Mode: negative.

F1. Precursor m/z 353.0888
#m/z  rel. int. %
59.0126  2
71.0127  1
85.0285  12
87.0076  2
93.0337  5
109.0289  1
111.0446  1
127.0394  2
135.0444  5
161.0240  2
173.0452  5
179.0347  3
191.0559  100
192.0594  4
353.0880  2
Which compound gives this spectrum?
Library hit: Chlorogenic Acid; C16H18O9; [M-H]-; O=C(O)C1(O)CC(O)C(O)C(OC(=O)C=Cc2ccc(O)c(O)c2)C1. Ambiguous: 1-Caffeoylquinic acid (O=C(C=Cc1ccc(O)c(O)c1)OC1(C(=O)O)CC(O)C(O)C(O)C1) fits too. Compound class: Organic oxygen compounds > Organooxygen compounds. Energy setting: 27.5.
Assigned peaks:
109.0289 C6H5O2-
111.0446 C6H7O2-
127.0394 C6H7O3-
161.0240 C9H5O3- loss of C7H12O6
173.0452 C7H9O5- loss of C9H8O4
179.0347 C9H7O4- loss of C7H10O5
191.0559 C7H11O6- loss of C9H6O3
353.0880 C16H17O9- precursor

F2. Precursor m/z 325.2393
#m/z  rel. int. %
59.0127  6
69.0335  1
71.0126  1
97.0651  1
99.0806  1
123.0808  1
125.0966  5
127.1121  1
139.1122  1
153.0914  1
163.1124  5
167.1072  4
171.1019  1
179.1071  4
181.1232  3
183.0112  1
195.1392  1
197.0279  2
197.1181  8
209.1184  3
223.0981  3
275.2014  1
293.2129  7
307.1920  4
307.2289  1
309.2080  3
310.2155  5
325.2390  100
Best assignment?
Ion formula C19H33O4-; adduct and structure open. Energy setting: 27.5.
Assigned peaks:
125.0966 C8H13O-
139.1122 C9H15O- loss of C10H18O3
163.1124 C11H15O- loss of C8H18O3
167.1072 C10H15O2- loss of C9H18O2
181.1232 C11H17O2- loss of C8H16O2
195.1392 C12H19O2- loss of C7H14O2
197.1181 C11H17O3- loss of C8H16O
209.1184 C12H17O3- loss of C7H16O
275.2014 C18H27O2- loss of CH6O2
293.2129 C18H29O3- loss of CH4O
307.2289 C19H31O3- loss of H2O
309.2080 C18H29O4- loss of CH4
310.2155 C18H30O4-•
325.2390 C19H33O4- precursor

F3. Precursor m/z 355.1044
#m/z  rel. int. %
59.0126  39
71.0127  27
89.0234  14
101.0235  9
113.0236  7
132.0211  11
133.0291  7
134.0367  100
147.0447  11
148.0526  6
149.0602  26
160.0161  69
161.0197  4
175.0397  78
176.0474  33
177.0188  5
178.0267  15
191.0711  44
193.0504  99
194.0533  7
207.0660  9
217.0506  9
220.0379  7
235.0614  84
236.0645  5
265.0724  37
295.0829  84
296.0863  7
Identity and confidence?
Ion formula C16H19O9-; adduct and structure open. Likely class: Cinnamic acids and derivatives. Energy setting: 27.5.
Assigned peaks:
133.0291 C8H5O2-
134.0367 C8H6O2-•
147.0447 C9H7O2-
149.0602 C9H9O2-
175.0397 C10H7O3- loss of C6H12O6
176.0474 C10H8O3-•
177.0188 C9H5O4- loss of C7H14O5
178.0267 C9H6O4-•
191.0711 C11H11O3- loss of C5H8O6
193.0504 C10H9O4- loss of C6H10O5
207.0660 C11H11O4- loss of C5H8O5
217.0506 C12H9O4- loss of C4H10O5
235.0614 C12H11O5- loss of C4H8O4
265.0724 C13H13O6- loss of C3H6O3
295.0829 C14H15O7- loss of C2H4O2

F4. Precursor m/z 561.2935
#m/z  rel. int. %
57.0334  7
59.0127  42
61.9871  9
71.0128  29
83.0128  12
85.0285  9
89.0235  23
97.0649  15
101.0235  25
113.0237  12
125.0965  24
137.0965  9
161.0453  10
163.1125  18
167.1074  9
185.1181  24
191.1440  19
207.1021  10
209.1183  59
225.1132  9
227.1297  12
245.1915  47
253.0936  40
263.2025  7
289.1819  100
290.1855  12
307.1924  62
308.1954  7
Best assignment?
Ion formula C27H45O12-; adduct and structure open. Energy setting: 27.5.
Assigned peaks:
113.0237 C5H5O3-
125.0965 C8H13O-
137.0965 C9H13O-
161.0453 C6H9O5-
163.1125 C11H15O-
167.1074 C10H15O2-
185.1181 C10H17O3-
191.1440 C13H19O-
209.1183 C12H17O3-
225.1132 C12H17O4-
227.1297 C12H19O4-
245.1915 C17H25O-
253.0936 C9H17O8-
263.2025 C17H27O2-
289.1819 C18H25O3-
307.1924 C18H27O4-

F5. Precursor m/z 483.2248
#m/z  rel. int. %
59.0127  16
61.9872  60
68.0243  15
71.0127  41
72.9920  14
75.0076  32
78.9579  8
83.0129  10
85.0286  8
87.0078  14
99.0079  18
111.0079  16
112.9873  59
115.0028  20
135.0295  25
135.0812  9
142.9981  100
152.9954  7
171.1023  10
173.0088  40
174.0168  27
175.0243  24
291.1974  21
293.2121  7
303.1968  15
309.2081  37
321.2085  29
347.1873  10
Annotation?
Ion formula C24H35O10-; adduct and structure open. Energy setting: 27.5.
Assigned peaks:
135.0295 C4H7O5-
135.0812 C9H11O-
142.9981 C5H3O5-
171.1023 C9H15O3-
173.0088 C6H5O6-
174.0168 C6H6O6-•
175.0243 C6H7O6-
291.1974 C18H27O3- loss of C6H8O7
293.2121 C18H29O3- loss of C6H6O7
303.1968 C19H27O3- loss of C5H8O7
309.2081 C18H29O4- loss of C6H6O6
321.2085 C19H29O4- loss of C5H6O6
347.1873 C20H27O5- loss of C4H8O5

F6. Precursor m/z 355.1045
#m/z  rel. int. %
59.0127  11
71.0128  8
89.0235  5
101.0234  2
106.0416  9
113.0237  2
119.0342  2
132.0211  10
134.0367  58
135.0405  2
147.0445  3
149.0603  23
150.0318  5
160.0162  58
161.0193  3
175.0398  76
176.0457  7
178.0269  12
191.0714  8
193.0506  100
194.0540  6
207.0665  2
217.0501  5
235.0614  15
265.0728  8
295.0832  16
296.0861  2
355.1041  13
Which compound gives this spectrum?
Ion formula C16H19O9-; adduct and structure open. Likely class: Cinnamic acids and derivatives. Energy setting: 27.5.
Assigned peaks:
134.0367 C8H6O2-•
149.0603 C9H9O2-
175.0398 C10H7O3- loss of C6H12O6
178.0269 C9H6O4-•
191.0714 C11H11O3- loss of C5H8O6
193.0506 C10H9O4- loss of C6H10O5
217.0501 C12H9O4- loss of C4H10O5
235.0614 C12H11O5- loss of C4H8O4
265.0728 C13H13O6- loss of C3H6O3
295.0832 C14H15O7- loss of C2H4O2
355.1041 C16H19O9- precursor

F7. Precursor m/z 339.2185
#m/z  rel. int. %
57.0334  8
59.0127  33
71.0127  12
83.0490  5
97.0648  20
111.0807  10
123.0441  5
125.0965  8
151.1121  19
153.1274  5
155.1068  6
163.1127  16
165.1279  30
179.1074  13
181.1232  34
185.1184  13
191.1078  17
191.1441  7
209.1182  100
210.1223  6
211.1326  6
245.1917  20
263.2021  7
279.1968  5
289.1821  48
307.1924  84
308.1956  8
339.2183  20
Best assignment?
Likely formula C19H32O5 ([M-H]-, ion C19H31O5-). Likely class: Fatty Acyls. Energy setting: 27.5.
Assigned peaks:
125.0965 C8H13O-
163.1127 C11H15O- loss of C8H16O4
165.1279 C11H17O- loss of C8H14O4
179.1074 C11H15O2- loss of C8H16O3
181.1232 C11H17O2- loss of C8H14O3
185.1184 C10H17O3- loss of C9H14O2
191.1078 C12H15O2- loss of C7H16O3
191.1441 C13H19O- loss of C6H12O4
209.1182 C12H17O3- loss of C7H14O2
245.1917 C17H25O- loss of C2H6O4
263.2021 C17H27O2- loss of C2H4O3
279.1968 C17H27O3- loss of C2H4O2
289.1821 C18H25O3- loss of CH6O2
307.1924 C18H27O4- loss of CH4O
339.2183 C19H31O5- precursor

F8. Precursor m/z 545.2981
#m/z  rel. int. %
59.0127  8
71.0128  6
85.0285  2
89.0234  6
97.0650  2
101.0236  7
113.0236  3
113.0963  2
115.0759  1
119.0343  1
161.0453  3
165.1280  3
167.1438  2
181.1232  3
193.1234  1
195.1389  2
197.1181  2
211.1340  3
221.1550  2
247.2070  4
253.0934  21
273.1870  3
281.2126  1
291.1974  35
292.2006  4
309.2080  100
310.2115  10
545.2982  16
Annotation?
Ion formula C27H45O11-; adduct and structure open. Energy setting: 27.5.
Assigned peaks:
253.0934 C9H17O8-
291.1974 C18H27O3-
309.2080 C18H29O4-
545.2982 C27H45O11- precursor

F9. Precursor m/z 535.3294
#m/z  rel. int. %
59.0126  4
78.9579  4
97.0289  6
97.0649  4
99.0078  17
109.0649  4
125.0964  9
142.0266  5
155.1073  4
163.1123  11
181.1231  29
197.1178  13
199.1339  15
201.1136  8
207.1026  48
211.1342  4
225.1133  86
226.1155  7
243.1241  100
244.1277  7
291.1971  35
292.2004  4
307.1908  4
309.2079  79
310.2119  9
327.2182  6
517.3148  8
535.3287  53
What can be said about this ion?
Ion formula C30H47O8-; adduct and structure open. Energy setting: 27.5.
Assigned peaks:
97.0289 C5H5O2-
155.1073 C9H15O2-
163.1123 C11H15O-
181.1231 C11H17O2-
197.1178 C11H17O3-
199.1339 C11H19O3-
201.1136 C10H17O4-
207.1026 C12H15O3-
225.1133 C12H17O4-
243.1241 C12H19O5-
291.1971 C18H27O3-
309.2079 C18H29O4-
327.2182 C18H31O5-
535.3287 C30H47O8- precursor

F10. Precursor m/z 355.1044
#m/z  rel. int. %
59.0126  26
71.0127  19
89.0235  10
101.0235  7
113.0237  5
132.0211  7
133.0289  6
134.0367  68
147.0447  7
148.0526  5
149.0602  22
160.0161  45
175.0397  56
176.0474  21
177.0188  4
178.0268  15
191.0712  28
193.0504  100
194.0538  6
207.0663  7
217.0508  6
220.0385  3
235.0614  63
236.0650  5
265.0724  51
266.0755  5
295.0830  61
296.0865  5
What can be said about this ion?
Ion formula C16H19O9-; adduct and structure open. Likely class: Cinnamic acids and derivatives. Energy setting: 27.5.
Assigned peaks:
133.0289 C8H5O2-
134.0367 C8H6O2-•
147.0447 C9H7O2-
149.0602 C9H9O2-
175.0397 C10H7O3- loss of C6H12O6
176.0474 C10H8O3-•
178.0268 C9H6O4-•
191.0712 C11H11O3- loss of C5H8O6
193.0504 C10H9O4- loss of C6H10O5
207.0663 C11H11O4- loss of C5H8O5
217.0508 C12H9O4- loss of C4H10O5
235.0614 C12H11O5- loss of C4H8O4
265.0724 C13H13O6- loss of C3H6O3
295.0830 C14H15O7- loss of C2H4O2

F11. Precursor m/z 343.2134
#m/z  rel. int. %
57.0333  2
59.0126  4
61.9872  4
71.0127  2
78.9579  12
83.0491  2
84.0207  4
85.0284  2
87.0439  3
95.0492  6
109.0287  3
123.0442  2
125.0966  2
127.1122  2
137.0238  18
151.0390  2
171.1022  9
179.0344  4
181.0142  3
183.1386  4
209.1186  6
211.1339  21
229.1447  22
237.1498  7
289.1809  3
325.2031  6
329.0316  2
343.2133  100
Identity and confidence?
Ion formula C18H31O6-; adduct and structure open. Energy setting: 27.5.
Assigned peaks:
125.0966 C8H13O-
127.1122 C8H15O-
137.0238 C7H5O3-
171.1022 C9H15O3- loss of C9H16O3
179.0344 C9H7O4- loss of C9H24O2
183.1386 C11H19O2- loss of C7H12O4
209.1186 C12H17O3- loss of C6H14O3
211.1339 C12H19O3- loss of C6H12O3
229.1447 C12H21O4- loss of C6H10O2
237.1498 C14H21O3- loss of C4H10O3
289.1809 C18H25O3- loss of 3 H2O
325.2031 C18H29O5- loss of H2O
343.2133 C18H31O6- precursor

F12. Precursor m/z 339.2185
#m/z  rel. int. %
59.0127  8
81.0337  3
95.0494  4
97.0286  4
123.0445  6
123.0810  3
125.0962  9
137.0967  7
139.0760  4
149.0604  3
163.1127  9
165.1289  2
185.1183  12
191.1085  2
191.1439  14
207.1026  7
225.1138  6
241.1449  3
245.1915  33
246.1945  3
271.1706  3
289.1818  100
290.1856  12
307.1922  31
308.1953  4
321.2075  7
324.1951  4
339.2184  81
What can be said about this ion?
Likely formula C19H32O5 ([M-H]-, ion C19H31O5-). Likely class: Fatty Acyls. Energy setting: 27.5.
Candidates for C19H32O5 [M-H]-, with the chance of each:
CCCCCC(C=CC1C(O)CC(=O)C1CCCCC(=O)O)OC (7%)
CCC=CCC(O)C=CC(=O)C(CCCCCCCC(=O)O)OC (in silico) (3%)
none of these (90%)
Assigned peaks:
123.0445 C7H7O2-
137.0967 C9H13O-
163.1127 C11H15O- loss of C8H16O4
185.1183 C10H17O3- loss of C9H14O2
191.1439 C13H19O- loss of C6H12O4
207.1026 C12H15O3- loss of C7H16O2
225.1138 C12H17O4- loss of C7H14O
245.1915 C17H25O- loss of C2H6O4
289.1818 C18H25O3- loss of CH6O2
307.1922 C18H27O4- loss of CH4O
321.2075 C19H29O4- loss of H2O
339.2184 C19H31O5- precursor

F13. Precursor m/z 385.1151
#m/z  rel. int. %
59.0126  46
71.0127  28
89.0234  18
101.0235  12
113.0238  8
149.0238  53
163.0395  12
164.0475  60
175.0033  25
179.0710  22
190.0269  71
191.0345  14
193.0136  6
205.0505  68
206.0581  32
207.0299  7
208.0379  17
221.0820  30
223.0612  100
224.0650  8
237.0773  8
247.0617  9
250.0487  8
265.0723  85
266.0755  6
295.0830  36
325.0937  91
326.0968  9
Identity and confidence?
Ion formula C17H21O10-; adduct and structure open. Likely class: Cinnamic acids and derivatives. Energy setting: 27.5.
Assigned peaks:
113.0238 C5H5O3-
149.0238 C8H5O3-
163.0395 C9H7O3-
164.0475 C9H8O3-•
179.0710 C10H11O3-
190.0269 C10H6O4-•
191.0345 C10H7O4- loss of C7H14O6
205.0505 C11H9O4- loss of C6H12O6
206.0581 C11H10O4-•
207.0299 C10H7O5- loss of C7H14O5
208.0379 C10H8O5-•
221.0820 C12H13O4- loss of C5H8O6
223.0612 C11H11O5- loss of C6H10O5
237.0773 C12H13O5- loss of C5H8O5
247.0617 C13H11O5- loss of C4H10O5
265.0723 C13H13O6- loss of C4H8O4
295.0830 C14H15O7- loss of C3H6O3
325.0937 C15H17O8- loss of C2H4O2

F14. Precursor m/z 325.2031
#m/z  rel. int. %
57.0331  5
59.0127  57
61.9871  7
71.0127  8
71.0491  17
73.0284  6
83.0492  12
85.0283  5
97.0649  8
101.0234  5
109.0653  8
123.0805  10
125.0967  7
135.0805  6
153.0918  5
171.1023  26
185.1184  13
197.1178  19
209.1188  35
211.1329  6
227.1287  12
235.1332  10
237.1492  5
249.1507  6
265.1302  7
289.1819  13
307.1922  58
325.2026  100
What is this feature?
Ion formula C18H29O5-; adduct and structure open. Energy setting: 27.5.
Assigned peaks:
109.0653 C7H9O-
125.0967 C8H13O-
153.0918 C9H13O2- loss of C9H16O3
171.1023 C9H15O3- loss of C9H14O2
185.1184 C10H17O3- loss of C8H12O2
197.1178 C11H17O3- loss of C7H12O2
209.1188 C12H17O3- loss of C6H12O2
227.1287 C12H19O4- loss of C6H10O
237.1492 C14H21O3- loss of C4H8O2
249.1507 C15H21O3- loss of C3H8O2
289.1819 C18H25O3- loss of 2 H2O
307.1922 C18H27O4- loss of H2O
325.2026 C18H29O5- precursor

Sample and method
Species named by the depositors: Macadamia ternifolia
Acquired on: Q Exactive
Data set: Reference metabolome of Macadamia ternifolia, several tissues, redundant spectra removed
